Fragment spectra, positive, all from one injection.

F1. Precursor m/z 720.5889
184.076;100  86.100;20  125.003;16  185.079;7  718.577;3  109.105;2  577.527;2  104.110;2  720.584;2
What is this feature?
The ion is C40H83NO7P+. Class: Glycerophospholipids. tR 6.6 min.

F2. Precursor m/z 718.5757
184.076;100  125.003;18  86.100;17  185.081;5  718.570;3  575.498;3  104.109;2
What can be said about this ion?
C40H81NO7P+; most likely C40H80NO7P as [M+H]+. No structure assigned. Class: Glycerophospholipids. tR 5.8 min.

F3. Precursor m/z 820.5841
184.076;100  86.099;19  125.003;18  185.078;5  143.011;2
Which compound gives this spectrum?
C47H83NO8P+; most likely C47H82NO8P as [M+H]+. No structure assigned. Class: Glycerophospholipids. tR 5.6 min.

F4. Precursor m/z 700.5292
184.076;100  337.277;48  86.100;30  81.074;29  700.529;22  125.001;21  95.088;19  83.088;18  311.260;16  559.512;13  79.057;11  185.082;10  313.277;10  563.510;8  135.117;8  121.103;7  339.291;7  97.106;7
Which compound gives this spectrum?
Ion formula probably C39H75NO7P+. Class: Glycerophospholipids. tR 5.7 min.

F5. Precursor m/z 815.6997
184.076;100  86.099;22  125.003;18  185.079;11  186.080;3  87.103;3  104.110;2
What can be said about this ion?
[M+H]+ of SM 42:1;O2, C47H95N2O6P. tR 6.1 min.

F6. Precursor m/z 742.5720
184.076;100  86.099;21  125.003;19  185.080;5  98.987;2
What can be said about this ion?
Lipid: PC O-34:3 (C42H80NO7P, [M+H]+). tR 5.9 min.

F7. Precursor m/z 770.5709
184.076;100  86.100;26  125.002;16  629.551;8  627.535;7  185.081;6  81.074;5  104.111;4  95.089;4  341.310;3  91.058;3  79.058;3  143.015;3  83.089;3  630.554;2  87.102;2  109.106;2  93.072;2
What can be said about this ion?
The ion is C43H81NO8P+. Class: Glycerophospholipids. tR 6.4 min.

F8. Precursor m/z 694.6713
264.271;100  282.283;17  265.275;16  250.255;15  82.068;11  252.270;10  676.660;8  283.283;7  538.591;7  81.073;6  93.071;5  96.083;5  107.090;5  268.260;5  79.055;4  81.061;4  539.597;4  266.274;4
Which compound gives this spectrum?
C44H88NO4+; most likely C44H87NO4 as [M+H]+. No structure assigned. Class: Sphingolipids. tR 8.2 min.

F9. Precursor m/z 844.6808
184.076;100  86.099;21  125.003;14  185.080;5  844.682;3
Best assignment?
C48H95NO8P+; most likely C48H94NO8P as [M+H]+. No structure assigned. Class: Glycerophospholipids. tR 7.4 min.

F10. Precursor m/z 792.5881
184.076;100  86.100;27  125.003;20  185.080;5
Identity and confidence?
ether phosphatidylcholine; PC O-38:6; C46H82NO7P; [M+H]+. Only the total of carbons and double bonds is known. tR 5.7 min.

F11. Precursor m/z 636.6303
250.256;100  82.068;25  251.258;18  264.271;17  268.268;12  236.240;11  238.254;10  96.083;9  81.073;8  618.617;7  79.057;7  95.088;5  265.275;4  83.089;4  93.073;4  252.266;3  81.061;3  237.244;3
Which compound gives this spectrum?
Main product ions: 618.617 C41H80NO2+, 264.271 C18H34N+, 250.256 C17H32N+, 238.254 C16H32N+, 236.240 C16H30N+. C41H82NO3+; most likely C41H81NO3 as [M+H]+. No structure assigned. tR 8.4 min.

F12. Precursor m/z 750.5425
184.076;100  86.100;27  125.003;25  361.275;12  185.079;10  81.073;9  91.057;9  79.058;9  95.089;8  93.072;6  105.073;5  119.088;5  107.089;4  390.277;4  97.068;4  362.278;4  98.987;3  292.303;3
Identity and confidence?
C40H80NO7PS, [M+H]+: CCCCCCCCCCCCCCCC(=O)OCC(COP(=O)([O-])OCC[N+](C)(C)C)SC(=O)CCCCCCCCCCCCCCC or an isomer (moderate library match). The spectrum does not place double bonds or branches. tR 5.7 min.

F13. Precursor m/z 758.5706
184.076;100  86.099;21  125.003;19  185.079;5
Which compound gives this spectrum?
PC 34:2, C42H80NO8P, [M+H]+; phosphatidylcholine by its class-specific fragments. tR 5.5 min.

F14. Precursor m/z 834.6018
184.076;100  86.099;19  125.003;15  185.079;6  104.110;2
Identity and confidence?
[M+H]+ of PC 40:6, C48H84NO8P. tR 5.7 min.

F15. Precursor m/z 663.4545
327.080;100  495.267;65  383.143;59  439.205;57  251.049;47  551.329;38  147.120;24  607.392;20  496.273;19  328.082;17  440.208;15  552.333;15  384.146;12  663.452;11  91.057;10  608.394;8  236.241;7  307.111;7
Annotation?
Fragments: 495.267 C30H40O4P+, 439.205 C26H32O4P+, 383.143 C22H24O4P+. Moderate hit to Tris(2,4-di-tert-butylphenyl)phosphate, C(C)(C)(C)c1ccc(OP(=O)(Oc2ccc(C(C)(C)C)cc2C(C)(C)C)Oc2ccc(C(C)(C)C)cc2C(C)(C)C)c(C(C)(C)C)c1; C42H63O4P as [M+H]+. The formula is firmer than the structure. Compound class: Organic phosphoric acids and derivatives. tR 7.9 min.

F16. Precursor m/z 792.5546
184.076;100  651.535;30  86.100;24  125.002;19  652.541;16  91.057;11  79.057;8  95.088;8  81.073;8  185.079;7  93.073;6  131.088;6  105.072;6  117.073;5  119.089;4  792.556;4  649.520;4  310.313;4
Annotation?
Ion formula probably C45H79NO8P+. Another ion of the same compound would help confirm this. tR 5.9 min.

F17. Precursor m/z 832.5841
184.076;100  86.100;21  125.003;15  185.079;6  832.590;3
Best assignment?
PC 40:7, C48H82NO8P, [M+H]+; phosphatidylcholine by its class-specific fragments. Sum composition; the individual chains are not resolved. tR 5.4 min.

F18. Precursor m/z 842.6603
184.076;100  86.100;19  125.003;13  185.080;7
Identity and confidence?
C48H93NO8P+; most likely C48H92NO8P as [M+H]+. No structure assigned. tR 5.5 min.

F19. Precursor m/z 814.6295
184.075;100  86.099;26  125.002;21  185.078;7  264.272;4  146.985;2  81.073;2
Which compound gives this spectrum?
C46H89NO8P+; most likely C46H88NO8P as [M+H]+. No structure assigned. Class: Glycerophospholipids. tR 7.3 min.

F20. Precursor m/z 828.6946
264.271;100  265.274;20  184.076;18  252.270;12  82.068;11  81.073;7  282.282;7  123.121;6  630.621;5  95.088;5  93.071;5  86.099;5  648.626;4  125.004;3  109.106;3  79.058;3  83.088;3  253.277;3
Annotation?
Assigned ions: 264.271 C18H34N+, 252.270 C17H34N+, 184.076 C12H10NO+. C48H94NO9+; most likely C48H93NO9 as [M+H]+. No structure assigned. Class: Sphingolipids. tR 7.3 min.
Candidates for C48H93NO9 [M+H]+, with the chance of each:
  CCCCCCCCCCCCCC=CC(O)C(COC1OC(CO)C(O)C(O)C1O)NC(=O)OCCCCCCCCCCCCCCCCCCCCCCC, p=0.30
  none of these, p=0.70

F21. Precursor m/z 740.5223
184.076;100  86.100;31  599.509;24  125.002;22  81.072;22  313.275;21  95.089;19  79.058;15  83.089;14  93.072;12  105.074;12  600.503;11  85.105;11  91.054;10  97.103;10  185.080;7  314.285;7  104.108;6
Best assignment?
The ion is C41H75NO8P+. Class: Glycerophospholipids. tR 5.5 min.

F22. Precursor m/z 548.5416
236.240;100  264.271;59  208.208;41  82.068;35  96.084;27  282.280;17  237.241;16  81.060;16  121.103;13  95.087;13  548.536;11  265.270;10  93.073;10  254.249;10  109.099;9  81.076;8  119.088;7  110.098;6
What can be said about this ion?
Main product ions: 264.271 C18H34N+, 236.240 C16H30N+, 208.208 C14H26N+. Ion formula probably C36H70NO2+. Class: Sphingolipids. tR 6.9 min.

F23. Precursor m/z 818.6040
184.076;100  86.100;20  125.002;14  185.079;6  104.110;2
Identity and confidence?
Level 3: PC O-40:7 | C48H84NO7P | [M+H]+. Sum composition; the individual chains are not resolved. tR 5.8 min.

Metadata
Organism or sample type: Mus musculus
Instrument: maXis
Material: ear tissue
Project: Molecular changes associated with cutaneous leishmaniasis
